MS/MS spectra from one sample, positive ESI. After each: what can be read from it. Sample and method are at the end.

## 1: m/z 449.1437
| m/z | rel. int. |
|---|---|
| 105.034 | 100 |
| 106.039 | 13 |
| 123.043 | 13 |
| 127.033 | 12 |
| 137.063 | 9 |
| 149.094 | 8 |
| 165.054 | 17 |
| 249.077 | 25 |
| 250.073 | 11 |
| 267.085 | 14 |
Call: The ion is C22H25O10+. Estimated probability 0.93. tR 5.5 min.
Assigned peaks: m/z 105.034 C7H5O+; m/z 123.043 C7H7O2+; m/z 149.094 C10H13O+; m/z 165.054 C9H9O3+; m/z 249.077 C13H13O5+; m/z 267.085 C13H15O6+

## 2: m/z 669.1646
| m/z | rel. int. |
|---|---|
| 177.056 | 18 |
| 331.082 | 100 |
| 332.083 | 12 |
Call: The ion is C29H33O18+. Class: Flavonoids. Estimated probability 0.98. tR 8.5 min.
Assigned peaks: m/z 177.056 C10H9O3+; m/z 331.082 C17H15O7+

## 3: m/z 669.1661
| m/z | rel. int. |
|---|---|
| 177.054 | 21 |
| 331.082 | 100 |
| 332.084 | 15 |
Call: The ion is C29H33O18+. Class: Flavonoids. Estimated probability 0.98. tR 8.5 min.
Assigned peaks: m/z 177.054 C10H9O3+; m/z 331.082 C17H15O7+

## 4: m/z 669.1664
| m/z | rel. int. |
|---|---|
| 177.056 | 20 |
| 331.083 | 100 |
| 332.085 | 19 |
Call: The ion is C29H33O18+. Estimated probability 0.98. tR 8.5 min.
Assigned peaks: m/z 177.056 C10H9O3+

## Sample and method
Organism or sample type: Eremophila dempsteri
MS platform: micrOTOF-Q II
Study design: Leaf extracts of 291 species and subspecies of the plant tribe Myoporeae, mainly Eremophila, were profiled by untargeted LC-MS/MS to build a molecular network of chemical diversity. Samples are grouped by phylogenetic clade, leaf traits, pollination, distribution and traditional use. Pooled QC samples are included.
Setting: eremean
Phylogenetic clade: h
Material: leaf extract
Project: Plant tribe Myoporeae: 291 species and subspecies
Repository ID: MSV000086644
